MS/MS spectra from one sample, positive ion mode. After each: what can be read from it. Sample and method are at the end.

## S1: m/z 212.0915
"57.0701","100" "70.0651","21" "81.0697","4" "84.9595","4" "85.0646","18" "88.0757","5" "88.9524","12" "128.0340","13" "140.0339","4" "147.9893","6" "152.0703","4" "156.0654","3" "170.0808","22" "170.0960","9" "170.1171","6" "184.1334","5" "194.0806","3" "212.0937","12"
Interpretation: The ion is C10H14NO4+. tR 265 s.
Assigned peaks: 57.0701: C4H9+; 70.0651: C4H8N+; 81.0697: C6H9+; 85.0646: C5H9O+; 88.0757: C4H10NO+; 128.0340: C5H6NO3+ (C5H8O lost); 170.0808: C8H12NO3+ (C2H2O lost); 212.0937: C10H14NO4+ precursor

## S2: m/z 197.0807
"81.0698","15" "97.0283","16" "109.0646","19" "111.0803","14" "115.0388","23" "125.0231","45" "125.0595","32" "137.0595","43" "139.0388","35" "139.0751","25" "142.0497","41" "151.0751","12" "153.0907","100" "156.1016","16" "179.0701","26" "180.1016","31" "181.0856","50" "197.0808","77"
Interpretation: The ion is C10H13O4+. tR 269 s.
Assigned peaks: 81.0698: C6H9+; 97.0283: C5H5O2+; 109.0646: C7H9O+ (C3H4O3 lost); 111.0803: C7H11O+ (C3H2O3 lost); 115.0388: C5H7O3+ (C5H6O lost); 125.0231: C6H5O3+ (C4H8O lost); 125.0595: C7H9O2+ (C3H4O2 lost); 137.0595: C8H9O2+ (C2H4O2 lost); 139.0388: C7H7O3+ (C3H6O lost); 139.0751: C8H11O2+ (C2H2O2 lost); 151.0751: C9H11O2+ (CH2O2 lost); 153.0907: C9H13O2+ (CO2 lost); 179.0701: C10H11O3+ (H2O lost); 197.0808: C10H13O4+ precursor

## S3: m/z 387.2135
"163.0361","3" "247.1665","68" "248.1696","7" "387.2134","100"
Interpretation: C21H32NaO5+; most likely C21H32O5 as [M+Na]+. No structure assigned. tR 270 s.
Chance of each structure for C21H32O5 [M+Na]+: Talarolutin B, CC1CC(=O)C2=C(O1)OC1(C)CCC3C(C)(C)C(O)CC(O)C3(C)C1C2 (0.22); Tricycloalternarene 6a, CC(CCC(O)C(C)(C)O)C1=CCC2(C)OC3=C(CC12)C(=O)CCC3O (0.11); Tricycloalternarene E, CC(CO)CCCC(C)C1=CCC2(C)OC3=C(CC12O)C(=O)C(O)CC3 (0.11); Tricycloalternarene 6b, CC(CCC(O)C(C)(C)O)C1=CCC2(C)OC3=C(CC12)C(=O)C(O)CC3 (0.08); other (0.48)
Assigned peaks: 247.1665: C14H24NaO2+; 387.2134: C21H32NaO5+ precursor

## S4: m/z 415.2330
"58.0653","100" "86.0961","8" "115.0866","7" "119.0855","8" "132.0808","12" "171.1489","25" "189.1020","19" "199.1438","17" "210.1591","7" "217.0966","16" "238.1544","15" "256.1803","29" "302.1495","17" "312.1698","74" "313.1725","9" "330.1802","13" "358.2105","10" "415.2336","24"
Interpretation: Tentoxin, C22H30N4O4, [M+H]+, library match (level 2). SMILES N1(C)C(=O)C(CC(C)C)NC(=O)C(C)N(C)C(=O)CNC(=O)C1=Cc1ccccc1 Isomers are not excluded. (Organic acids and derivatives / Carboxylic acids and derivatives). tR 273 s.
Assigned peaks: 58.0653: C3H8N+; 86.0961: C5H12N+; 115.0866: C5H11N2O+; 132.0808: C9H10N+; 171.1489: C9H19N2O+; 189.1020: C11H13N2O+; 199.1438: C10H19N2O2+; 210.1591: C11H20N3O+; 217.0966: C12H13N2O2+; 238.1544: C12H20N3O2+; 256.1803: C16H22N3+; 302.1495: C16H20N3O3+; 312.1698: C18H22N3O2+; 330.1802: C18H24N3O3+ (C4H7NO lost); 358.2105: C20H28N3O3+ (C2H3NO lost); 415.2336: C22H31N4O4+ precursor

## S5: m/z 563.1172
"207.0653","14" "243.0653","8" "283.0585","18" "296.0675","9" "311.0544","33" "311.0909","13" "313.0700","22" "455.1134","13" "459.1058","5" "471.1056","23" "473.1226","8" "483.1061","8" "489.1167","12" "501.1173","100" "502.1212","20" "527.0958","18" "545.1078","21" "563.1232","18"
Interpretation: C29H23O12+; most likely C29H22O12 as [M+H]+. No structure assigned. tR 282 s.
Assigned peaks: 207.0653: C11H11O4+; 243.0653: C14H11O4+; 283.0585: C16H11O5+; 311.0544: C17H11O6+; 311.0909: C18H15O5+; 313.0700: C17H13O6+; 455.1134: C27H19O7+; 459.1058: C26H19O8+; 471.1056: C27H19O8+ (C2H4O4 lost); 473.1226: C27H21O8+ (C2H2O4 lost); 483.1061: C28H19O8+ (CH4O4 lost); 489.1167: C27H21O9+ (C2H2O3 lost); 501.1173: C28H21O9+ (CH2O3 lost); 527.0958: C29H19O10+ (2 H2O lost); 545.1078: C29H21O11+ (H2O lost); 563.1232: C29H23O12+ precursor

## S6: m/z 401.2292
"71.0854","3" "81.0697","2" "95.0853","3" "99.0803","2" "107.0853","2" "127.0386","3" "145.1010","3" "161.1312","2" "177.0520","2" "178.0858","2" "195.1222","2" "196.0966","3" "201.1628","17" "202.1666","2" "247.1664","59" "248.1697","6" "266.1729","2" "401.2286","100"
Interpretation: C22H34NaO5+; most likely C22H34O5 as [M+Na]+. No structure assigned. tR 288 s.
Chance of each structure for C22H34O5 [M+Na]+: Tricycloalternarene 7b, COC1CCC2=C(CC3C(C(C)CCC(O)C(C)(C)O)=CCC3(C)O2)C1=O (0.09); Tricycloalternarene 7a, COC1CCC(=O)C2=C1OC1(C)CC=C(C(C)CCC(O)C(C)(C)O)C1C2 (0.07); other (0.84)
Assigned peaks: 71.0854: C5H11+; 95.0853: C7H11+; 107.0853: C8H11+; 127.0386: C6H7O3+; 145.1010: C11H13+; 201.1628: C15H21+; 247.1664: C14H24NaO2+; 401.2286: C22H34NaO5+ precursor

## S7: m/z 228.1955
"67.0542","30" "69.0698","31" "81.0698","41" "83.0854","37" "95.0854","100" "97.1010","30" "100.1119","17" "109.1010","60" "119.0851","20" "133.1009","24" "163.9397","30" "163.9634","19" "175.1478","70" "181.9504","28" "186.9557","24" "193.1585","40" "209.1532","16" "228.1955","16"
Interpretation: The ion is C13H26NO2+. tR 293 s.
Assigned peaks: 67.0542: C5H7+; 69.0698: C5H9+; 81.0698: C6H9+; 83.0854: C6H11+; 95.0854: C7H11+; 97.1010: C7H13+; 100.1119: C6H14N+; 109.1010: C8H13+; 119.0851: C9H11+; 133.1009: C10H13+ (C3H13NO2 lost); 175.1478: C13H19+ (2 H2O + NH3 lost); 193.1585: C13H21O+ (H2O + NH3 lost); 228.1955: C13H26NO2+ precursor

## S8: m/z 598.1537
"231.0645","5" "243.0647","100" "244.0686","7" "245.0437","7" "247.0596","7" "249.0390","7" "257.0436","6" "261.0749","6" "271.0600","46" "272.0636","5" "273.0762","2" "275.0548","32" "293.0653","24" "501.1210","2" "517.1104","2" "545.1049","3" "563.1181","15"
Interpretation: C29H28NO13+; most likely C29H24O13 as [M+NH4]+. No structure assigned. tR 295 s.
Assigned peaks: 231.0645: C13H11O4+; 243.0647: C14H11O4+; 245.0437: C13H9O5+; 247.0596: C13H11O5+; 249.0390: C12H9O6+; 257.0436: C14H9O5+; 261.0749: C14H13O5+; 271.0600: C15H11O5+; 275.0548: C14H11O6+; 293.0653: C14H13O7+; 563.1181: C29H23O12+ (H2O + NH3 lost)

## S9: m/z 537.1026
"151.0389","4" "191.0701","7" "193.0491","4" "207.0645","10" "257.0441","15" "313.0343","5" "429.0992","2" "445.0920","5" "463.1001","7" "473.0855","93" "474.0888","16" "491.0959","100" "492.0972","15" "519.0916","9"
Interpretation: C27H21O12+; most likely C27H20O12 as [M+H]+. No structure assigned. tR 296 s.
Assigned peaks: 151.0389: C8H7O3+; 191.0701: C11H11O3+; 207.0645: C11H11O4+; 257.0441: C14H9O5+; 313.0343: C16H9O7+; 445.0920: C25H17O8+ (C2H4O4 lost); 463.1001: C25H19O9+ (C2H2O3 lost); 473.0855: C26H17O9+ (CH2O2 + H2O lost); 491.0959: C26H19O10+ (CH2O2 lost); 519.0916: C27H19O11+ (H2O lost)

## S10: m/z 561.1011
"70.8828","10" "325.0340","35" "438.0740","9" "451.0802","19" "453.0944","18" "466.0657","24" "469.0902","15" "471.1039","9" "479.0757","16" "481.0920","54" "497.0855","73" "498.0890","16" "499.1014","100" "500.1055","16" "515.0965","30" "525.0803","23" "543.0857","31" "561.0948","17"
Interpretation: C29H21O12+; most likely C29H20O12 as [M+H]+. No structure assigned. tR 304 s.
Chance of each structure for C29H20O12 [M+H]+: Verrulactone E, COc1cc(O)c2c(c1)C1=CC(=O)C3(O)c4c(OC)cc(O)c5c(=O)oc6cc(O)c(O)c(c6c45)C3C1(C)OC2=O (0.07); Alternarlactone B, COc1cc(O)c2c(c1)C1=CC(=O)C3(O)Oc4c(O)cc5oc(=O)c6c(O)cc(OC)cc6c5c4C3C1(C)OC2=O (0.03); other (0.90)
Assigned peaks: 325.0340: C17H9O7+; 451.0802: C27H15O7+; 453.0944: C27H17O7+; 466.0657: C27H14O8+•; 469.0902: C27H17O8+ (C2H4O4 lost); 479.0757: C28H15O8+ (CH6O4 lost); 481.0920: C28H17O8+ (CH4O4 lost); 497.0855: C28H17O9+ (CH2O2 + H2O lost); 499.1014: C28H19O9+ (CH2O3 lost); 515.0965: C28H19O10+ (CH2O2 lost); 525.0803: C29H17O10+ (2 H2O lost)

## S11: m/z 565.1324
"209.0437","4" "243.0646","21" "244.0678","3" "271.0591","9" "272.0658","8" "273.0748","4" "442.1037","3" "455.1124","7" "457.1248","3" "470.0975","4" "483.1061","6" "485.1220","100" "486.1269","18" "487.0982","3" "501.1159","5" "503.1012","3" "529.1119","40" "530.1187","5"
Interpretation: C29H25O12+; most likely C29H24O12 as [M+H]+. No structure assigned. tR 305 s.
Chance of each structure for C29H24O12 [M+H]+: COc1cc(O)c(C(=O)O)c(-c2c(C)cc(O)c(O)c2-c2c(O)c(O)cc(C)c2-c2cc(O)cc(O)c2C(=O)O)c1 (in silico) (0.13); other (0.87)
Assigned peaks: 209.0437: C10H9O5+; 243.0646: C14H11O4+; 271.0591: C15H11O5+; 455.1124: C27H19O7+; 483.1061: C28H19O8+ (CH6O4 lost); 485.1220: C28H21O8+ (CH4O4 lost); 501.1159: C28H21O9+ (CH2O2 + H2O lost); 529.1119: C29H21O10+ (2 H2O lost)

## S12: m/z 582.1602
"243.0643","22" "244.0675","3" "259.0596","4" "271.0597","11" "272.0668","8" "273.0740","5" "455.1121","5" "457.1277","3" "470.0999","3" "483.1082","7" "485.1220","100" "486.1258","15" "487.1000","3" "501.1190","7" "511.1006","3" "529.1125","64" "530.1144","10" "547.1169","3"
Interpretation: C29H28NO12+; most likely C29H24O12 as [M+NH4]+. No structure assigned. tR 307 s.
Assigned peaks: 243.0643: C14H11O4+; 259.0596: C14H11O5+; 271.0597: C15H11O5+; 455.1121: C27H19O7+; 483.1082: C28H19O8+ (CH9NO4 lost); 485.1220: C28H21O8+ (CH7NO4 lost); 501.1190: C28H21O9+ (CH7NO3 lost); 529.1125: C29H21O10+ (2 H2O + NH3 lost)

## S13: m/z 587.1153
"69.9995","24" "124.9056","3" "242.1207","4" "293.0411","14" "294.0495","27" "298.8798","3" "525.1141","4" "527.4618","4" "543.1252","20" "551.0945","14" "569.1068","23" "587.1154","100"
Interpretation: C29H24NaO12+; most likely C29H24O12 as [M+Na]+. No structure assigned. Another ion of the same compound would help confirm this. tR 309 s.
Assigned peaks: 293.0411: C15H10NaO5+; 294.0495: C15H11NaO5+•; 525.1141: C28H22NaO9+ (CH2O3 lost); 543.1252: C28H24NaO10+ (CO2 lost); 587.1154: C29H24NaO12+ precursor

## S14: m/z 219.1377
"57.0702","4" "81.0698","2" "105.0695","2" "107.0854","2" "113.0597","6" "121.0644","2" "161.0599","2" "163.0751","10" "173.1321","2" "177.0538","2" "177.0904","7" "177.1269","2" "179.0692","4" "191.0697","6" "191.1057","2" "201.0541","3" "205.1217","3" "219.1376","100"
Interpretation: The ion is C14H19O2+. tR 312 s.
Assigned peaks: 57.0702: C4H9+; 81.0698: C6H9+; 105.0695: C8H9+; 107.0854: C8H11+; 113.0597: C6H9O2+; 121.0644: C8H9O+ (C6H10O lost); 161.0599: C10H9O2+ (C4H10 lost); 163.0751: C10H11O2+ (C4H8 lost); 173.1321: C13H17+ (CH2O2 lost); 177.0904: C11H13O2+ (C3H6 lost); 177.1269: C12H17O+ (C2H2O lost); 191.1057: C12H15O2+ (C2H4 lost); 205.1217: C13H17O2+ (CH2 lost); 219.1376: C14H19O2+ precursor

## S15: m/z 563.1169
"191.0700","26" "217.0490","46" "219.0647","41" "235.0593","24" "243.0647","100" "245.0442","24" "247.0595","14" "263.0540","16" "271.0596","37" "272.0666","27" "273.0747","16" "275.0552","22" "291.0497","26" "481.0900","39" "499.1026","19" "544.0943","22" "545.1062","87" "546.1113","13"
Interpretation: C29H23O12+; most likely C29H22O12 as [M+H]+. No structure assigned. tR 316 s.
Assigned peaks: 191.0700: C11H11O3+; 217.0490: C12H9O4+; 219.0647: C12H11O4+; 235.0593: C12H11O5+; 243.0647: C14H11O4+; 245.0442: C13H9O5+; 247.0595: C13H11O5+; 263.0540: C13H11O6+; 271.0596: C15H11O5+; 272.0666: C15H12O5+•; 273.0747: C15H13O5+; 275.0552: C14H11O6+; 291.0497: C14H11O7+; 481.0900: C28H17O8+ (CH6O4 lost); 499.1026: C28H19O9+ (CH2O2 + H2O lost); 545.1062: C29H21O11+ (H2O lost)

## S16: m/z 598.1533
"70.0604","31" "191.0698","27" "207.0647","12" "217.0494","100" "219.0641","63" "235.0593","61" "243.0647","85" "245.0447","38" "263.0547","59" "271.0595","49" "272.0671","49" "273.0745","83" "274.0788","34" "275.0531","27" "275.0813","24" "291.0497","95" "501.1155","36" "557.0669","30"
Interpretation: C29H28NO13+; most likely C29H24O13 as [M+NH4]+. No structure assigned. tR 320 s.
Assigned peaks: 191.0698: C11H11O3+; 207.0647: C11H11O4+; 217.0494: C12H9O4+; 219.0641: C12H11O4+; 235.0593: C12H11O5+; 243.0647: C14H11O4+; 245.0447: C13H9O5+; 263.0547: C13H11O6+; 271.0595: C15H11O5+; 272.0671: C15H12O5+•; 273.0745: C15H13O5+; 291.0497: C14H11O7+; 501.1155: C28H21O9+ (CH7NO4 lost)

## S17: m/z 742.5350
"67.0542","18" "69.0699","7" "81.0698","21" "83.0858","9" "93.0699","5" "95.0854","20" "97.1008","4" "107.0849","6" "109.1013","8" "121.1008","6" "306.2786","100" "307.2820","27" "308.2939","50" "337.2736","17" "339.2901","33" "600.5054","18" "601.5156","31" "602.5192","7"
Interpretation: [M+H]+ of PE 36:3, C41H76NO8P (rule-based lipid annotation). tR 328 s.
Assigned peaks: 67.0542: C5H7+; 69.0699: C5H9+; 81.0698: C6H9+; 83.0858: C6H11+; 93.0699: C7H9+; 95.0854: C7H11+; 97.1008: C7H13+; 107.0849: C8H11+; 109.1013: C8H13+; 121.1008: C9H13+; 306.2786: C20H36NO+; 308.2939: C20H38NO+; 337.2736: C21H37O3+; 339.2901: C21H39O3+

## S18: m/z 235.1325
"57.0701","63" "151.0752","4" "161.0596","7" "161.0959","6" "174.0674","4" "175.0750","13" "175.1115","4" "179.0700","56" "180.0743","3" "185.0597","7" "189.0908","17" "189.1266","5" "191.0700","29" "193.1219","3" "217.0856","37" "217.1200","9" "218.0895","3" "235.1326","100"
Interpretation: The ion is C14H19O3+. tR 329 s.
Chance of each structure for C14H18O3 [M+H]+: Stiripentol, CC(C)(C)C(O)C=Cc1ccc2c(c1)OCO2 (0.15); other (0.85)
Assigned peaks: 57.0701: C4H9+; 151.0752: C9H11O2+ (C5H8O lost); 161.0596: C10H9O2+ (C4H10O lost); 161.0959: C11H13O+ (C3H6O2 lost); 175.0750: C11H11O2+ (C3H8O lost); 175.1115: C12H15O+ (C2H4O2 lost); 179.0700: C10H11O3+ (C4H8 lost); 189.0908: C12H13O2+ (C2H6O lost); 189.1266: C13H17O+ (CH2O2 lost); 191.0700: C11H11O3+ (C3H8 lost); 193.1219: C12H17O2+ (C2H2O lost); 235.1326: C14H19O3+ precursor

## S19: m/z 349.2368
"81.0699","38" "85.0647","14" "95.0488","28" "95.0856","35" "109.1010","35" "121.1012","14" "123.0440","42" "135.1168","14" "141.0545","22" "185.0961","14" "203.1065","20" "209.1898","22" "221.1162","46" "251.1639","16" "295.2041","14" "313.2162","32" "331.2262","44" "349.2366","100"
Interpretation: The ion is C21H33O4+. Class: Prenol lipids. tR 332 s.
Assigned peaks: 81.0699: C6H9+; 85.0647: C5H9O+; 95.0488: C6H7O+; 95.0856: C7H11+; 109.1010: C8H13+; 121.1012: C9H13+; 123.0440: C7H7O2+; 135.1168: C10H15+; 141.0545: C7H9O3+; 185.0961: C13H13O+; 203.1065: C13H15O2+; 209.1898: C14H25O+; 221.1162: C13H17O3+; 251.1639: C15H23O3+ (C6H10O lost); 295.2041: C21H27O+ (3 H2O lost); 313.2162: C21H29O2+ (2 H2O lost); 331.2262: C21H31O3+ (H2O lost); 349.2366: C21H33O4+ precursor

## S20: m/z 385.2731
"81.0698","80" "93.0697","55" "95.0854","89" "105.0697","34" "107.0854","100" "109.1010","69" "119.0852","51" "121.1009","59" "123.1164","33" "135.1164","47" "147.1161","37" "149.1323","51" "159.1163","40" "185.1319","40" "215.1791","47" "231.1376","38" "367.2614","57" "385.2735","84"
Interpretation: The ion is C25H37O3+. tR 333 s.
Assigned peaks: 81.0698: C6H9+; 93.0697: C7H9+; 95.0854: C7H11+; 105.0697: C8H9+; 107.0854: C8H11+; 109.1010: C8H13+; 119.0852: C9H11+; 121.1009: C9H13+; 123.1164: C9H15+; 135.1164: C10H15+; 147.1161: C11H15+; 149.1323: C11H17+; 159.1163: C12H15+; 185.1319: C14H17+; 215.1791: C16H23+; 231.1376: C15H19O2+; 367.2614: C25H35O2+ (H2O lost); 385.2735: C25H37O3+ precursor

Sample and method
Mass spectrometer: Q Exactive
Study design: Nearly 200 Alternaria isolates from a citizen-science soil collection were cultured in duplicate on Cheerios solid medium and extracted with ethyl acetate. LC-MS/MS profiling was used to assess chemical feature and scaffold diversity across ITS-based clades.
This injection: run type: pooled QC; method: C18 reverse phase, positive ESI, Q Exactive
Data set: Chemical and Genetic Fungal Diversity
MassIVE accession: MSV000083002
